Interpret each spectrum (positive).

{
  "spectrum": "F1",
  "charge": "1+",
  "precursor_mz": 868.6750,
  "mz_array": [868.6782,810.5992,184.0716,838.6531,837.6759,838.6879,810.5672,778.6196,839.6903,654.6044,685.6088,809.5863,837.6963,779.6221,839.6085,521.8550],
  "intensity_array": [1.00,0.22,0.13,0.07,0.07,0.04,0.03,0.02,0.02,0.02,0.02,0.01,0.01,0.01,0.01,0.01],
  "ann": ["precursor","C46H85NO8P+ (loss of C4H10)","","","","","","","","C40H80NO5+","","","","","",""]
}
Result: PC 42:3, C50H94NO8P, [M+H]+; phosphatidylcholine by its class-specific fragments. Sum composition; the individual chains are not resolved. RT = 493 s

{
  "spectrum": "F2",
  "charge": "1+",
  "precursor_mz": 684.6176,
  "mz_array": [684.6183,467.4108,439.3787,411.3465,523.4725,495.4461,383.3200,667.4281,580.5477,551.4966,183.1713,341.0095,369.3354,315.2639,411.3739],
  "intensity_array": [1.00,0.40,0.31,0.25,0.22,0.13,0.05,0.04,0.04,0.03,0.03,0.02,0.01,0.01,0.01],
  "ann": ["precursor","C29H55O4+","C27H51O4+","C25H47O4+","C33H63O4+","","","","C40H70NO+","","","","","",""]
}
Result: C41H82NO6+; most likely C41H78O6 as [M+NH4]+. No structure assigned. RT = 544 s

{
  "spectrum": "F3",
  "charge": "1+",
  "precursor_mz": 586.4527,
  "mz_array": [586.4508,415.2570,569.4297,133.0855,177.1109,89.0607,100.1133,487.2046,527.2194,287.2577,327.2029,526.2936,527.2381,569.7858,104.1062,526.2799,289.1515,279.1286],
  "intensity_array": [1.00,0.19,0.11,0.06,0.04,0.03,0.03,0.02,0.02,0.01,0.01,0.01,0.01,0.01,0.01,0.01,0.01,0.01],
  "ann": ["precursor","C18H39O10+","C29H61O10+ (loss of NH3)","C6H13O3+","","C4H9O2+","","","","C17H35O3+","C14H31O8+","","","","","","",""]
}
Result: C29H64NO10+; most likely C29H60O10 as [M+NH4]+. No structure assigned. RT = 74 s.
Ranked candidates for C29H60O10 [M+NH4]+: CCCCCCCCCCCOCCOCCOCCOCCOCCOCCOCCOCCOCCO 24%; CCCCCCCCCC(C)OCCOCCOCCOCCOCCOCCOCCOCCOCCO (in silico) 5%; none of these 71%

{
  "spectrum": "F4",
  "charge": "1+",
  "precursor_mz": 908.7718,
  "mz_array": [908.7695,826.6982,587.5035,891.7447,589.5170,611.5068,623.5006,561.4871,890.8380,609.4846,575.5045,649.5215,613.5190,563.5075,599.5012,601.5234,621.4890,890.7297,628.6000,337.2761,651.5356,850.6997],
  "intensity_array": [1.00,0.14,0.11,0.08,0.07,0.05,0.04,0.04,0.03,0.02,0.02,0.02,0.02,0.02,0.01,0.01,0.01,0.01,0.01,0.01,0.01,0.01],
  "ann": ["precursor","C52H92NO6+ (loss of C6H10)","C38H67O4+","C58H99O6+ (loss of NH3)","C38H69O4+","C40H67O4+","C41H67O4+","C36H65O4+","","C40H65O4+","C37H67O4+","C43H69O4+","C40H69O4+","","C39H67O4+","","C41H65O4+","","","","C43H71O4+",""]
}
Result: Composition C58H102NO6+; not identified further. RT = 603 s

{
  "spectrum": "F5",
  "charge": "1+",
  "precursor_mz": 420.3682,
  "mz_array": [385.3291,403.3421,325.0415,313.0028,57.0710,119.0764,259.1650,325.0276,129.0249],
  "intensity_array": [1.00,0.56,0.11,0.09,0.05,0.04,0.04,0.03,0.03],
  "ann": ["C23H45O4+ (loss of H2O + NH3)","C23H47O5+ (loss of NH3)","","","C4H9+","","","",""]
}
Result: C23H50NO5+; most likely C23H46O5 as [M+NH4]+. No structure assigned. RT = 201 s.
Ranked candidates for C23H46O5 [M+NH4]+: [3-hydroxy-2,2-bis(hydroxymethyl)propyl] octadecanoate, CCCCCCCCCCCCCCCCCC(=O)OCC(CO)(CO)CO 7%; CC(C)CCCCCCCCCCCCCCC(=O)OCC(CO)(CO)CO 5%; none of these 88%

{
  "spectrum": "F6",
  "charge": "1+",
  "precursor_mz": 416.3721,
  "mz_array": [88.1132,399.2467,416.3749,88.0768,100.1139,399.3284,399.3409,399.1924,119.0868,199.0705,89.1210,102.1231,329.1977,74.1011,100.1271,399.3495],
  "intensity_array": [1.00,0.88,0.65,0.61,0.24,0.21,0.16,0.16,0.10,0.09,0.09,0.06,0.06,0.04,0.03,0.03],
  "ann": ["C5H14N+","","precursor","C4H10NO+","","","","","C9H11+","","","","","","",""]
}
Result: Composition C24H50NO4+; not identified further. RT = 250 s

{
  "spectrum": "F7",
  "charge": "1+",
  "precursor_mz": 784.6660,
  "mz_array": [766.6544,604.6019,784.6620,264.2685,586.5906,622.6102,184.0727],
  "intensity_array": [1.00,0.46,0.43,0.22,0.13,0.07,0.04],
  "ann": ["C46H88NO7+ (loss of H2O)","C40H78NO2+","precursor","C18H34N+","C40H76NO+","C40H80NO3+",""]
}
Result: Composition C46H90NO8+; not identified further. RT = 472 s

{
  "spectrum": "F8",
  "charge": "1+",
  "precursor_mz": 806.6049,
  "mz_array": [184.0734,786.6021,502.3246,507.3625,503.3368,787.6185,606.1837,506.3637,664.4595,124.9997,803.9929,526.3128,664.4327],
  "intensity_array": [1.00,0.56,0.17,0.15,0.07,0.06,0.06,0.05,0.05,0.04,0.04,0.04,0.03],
  "ann": ["C5H15NO4P+","","C30H47O4P+•","C30H52O4P+","","","","C26H53NO6P+","","C2H6O4P+","","",""]
}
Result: Tentative composition C47H85NO7P+. Another ion of the same compound would help confirm this. RT = 409 s

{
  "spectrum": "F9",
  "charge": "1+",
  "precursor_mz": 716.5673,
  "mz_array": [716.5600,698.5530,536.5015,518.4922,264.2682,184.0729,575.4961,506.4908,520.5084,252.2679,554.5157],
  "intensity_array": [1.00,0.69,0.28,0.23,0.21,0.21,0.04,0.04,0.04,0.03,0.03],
  "ann": ["precursor","C40H76NO8+ (loss of H2O)","C34H66NO3+","C34H64NO2+","C18H34N+","C9H12O4+•","","C33H64NO2+","","C17H34N+",""]
}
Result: Level 3: C40H77NO9 | [M+H]+ | HexCer 34:1;O3 or isomer. RT = 355 s

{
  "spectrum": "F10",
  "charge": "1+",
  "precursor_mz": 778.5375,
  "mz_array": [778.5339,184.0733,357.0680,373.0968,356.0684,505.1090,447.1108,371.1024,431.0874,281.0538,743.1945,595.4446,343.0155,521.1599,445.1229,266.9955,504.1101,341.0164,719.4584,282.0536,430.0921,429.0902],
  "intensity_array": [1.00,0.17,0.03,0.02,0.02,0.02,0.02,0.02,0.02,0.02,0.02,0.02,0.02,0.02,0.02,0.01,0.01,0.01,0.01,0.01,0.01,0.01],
  "ann": ["precursor","C5H15NO4P+","","","","","","C20H20O5P+","","","","","","","","","","","","","",""]
}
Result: C44H77NO8P+; most likely C44H76NO8P as [M+H]+. No structure assigned. Likely class: Glycerophospholipids. RT = 328 s

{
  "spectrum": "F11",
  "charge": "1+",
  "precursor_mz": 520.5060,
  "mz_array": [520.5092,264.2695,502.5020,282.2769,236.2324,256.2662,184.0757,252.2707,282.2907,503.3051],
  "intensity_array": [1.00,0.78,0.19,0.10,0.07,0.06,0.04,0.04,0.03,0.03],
  "ann": ["precursor","C18H34N+","C34H64NO+ (loss of H2O)","","","","","","",""]
}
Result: Lipid: Cer 18:1;O2/16:0 (C34H67NO3, [M+H-H2O]+). Double-bond positions are not determined. RT = 408 s

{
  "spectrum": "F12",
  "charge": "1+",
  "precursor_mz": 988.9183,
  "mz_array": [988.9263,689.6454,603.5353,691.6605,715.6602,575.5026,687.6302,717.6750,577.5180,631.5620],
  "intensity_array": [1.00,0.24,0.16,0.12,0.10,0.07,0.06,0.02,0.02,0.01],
  "ann": ["precursor","C45H85O4+","C39H71O4+","C45H87O4+","C47H87O4+","C37H67O4+","C45H83O4+","C47H89O4+","C37H69O4+","C41H75O4+"]
}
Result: Tentative composition C63H122NO6+. RT = 693 s

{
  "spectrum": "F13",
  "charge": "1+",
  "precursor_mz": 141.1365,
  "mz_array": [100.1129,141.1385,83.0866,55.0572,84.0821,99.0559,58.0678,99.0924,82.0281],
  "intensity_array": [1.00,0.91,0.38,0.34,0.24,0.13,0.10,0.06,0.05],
  "ann": ["C6H14N+ (loss of C2H3N)","precursor","C6H11+ (loss of C2H6N2)","","","","","C5H11N2+ (loss of C3H6)",""]
}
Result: Composition C8H17N2+; not identified further. RT = 923 s

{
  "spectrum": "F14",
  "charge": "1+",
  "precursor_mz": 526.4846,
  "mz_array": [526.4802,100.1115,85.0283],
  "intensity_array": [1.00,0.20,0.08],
  "ann": ["precursor","C6H14N+","C4H5O2+"]
}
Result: Composition C32H64NO4+; not identified further. RT = 327 s

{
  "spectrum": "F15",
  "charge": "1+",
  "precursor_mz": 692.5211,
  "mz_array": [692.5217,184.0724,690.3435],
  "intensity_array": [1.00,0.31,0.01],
  "ann": ["precursor","C5H15NO4P+",""]
}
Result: Level 3: PC 29:0 | C37H74NO8P | [M+H]+. RT = 335 s

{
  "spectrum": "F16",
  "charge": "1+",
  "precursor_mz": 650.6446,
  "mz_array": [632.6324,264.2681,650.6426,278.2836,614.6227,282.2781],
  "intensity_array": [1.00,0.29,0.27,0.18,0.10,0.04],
  "ann": ["C42H82NO2+ (loss of H2O)","C18H34N+","precursor","C19H36N+","C42H80NO+ (loss of 2 H2O)","C18H36NO+"]
}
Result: Composition C42H84NO3+; not identified further. Likely class: Sphingolipids. RT = 527 s

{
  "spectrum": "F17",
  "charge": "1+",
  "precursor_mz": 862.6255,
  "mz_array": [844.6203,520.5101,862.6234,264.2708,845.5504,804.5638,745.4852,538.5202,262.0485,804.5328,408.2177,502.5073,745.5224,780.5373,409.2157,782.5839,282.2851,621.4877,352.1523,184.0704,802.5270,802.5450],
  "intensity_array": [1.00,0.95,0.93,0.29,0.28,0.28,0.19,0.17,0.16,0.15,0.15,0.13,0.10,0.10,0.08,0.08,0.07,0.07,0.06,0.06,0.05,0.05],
  "ann": ["C46H86NO12+ (loss of H2O)","C34H66NO2+","precursor","","","C43H80O13+•","","C34H68NO3+","","","C25H30NO4+","","C44H73O9+","","C29H29O2+","C44H80NO10+ (loss of C2H8O3)","","","","","",""]
}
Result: C46H88NO13+; most likely C46H87NO13 as [M+H]+. No structure assigned. RT = 354 s

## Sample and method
Organism: Homo sapiens
Treatment: rest
Method: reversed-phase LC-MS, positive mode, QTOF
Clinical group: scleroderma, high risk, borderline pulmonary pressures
Material: plasma
Title: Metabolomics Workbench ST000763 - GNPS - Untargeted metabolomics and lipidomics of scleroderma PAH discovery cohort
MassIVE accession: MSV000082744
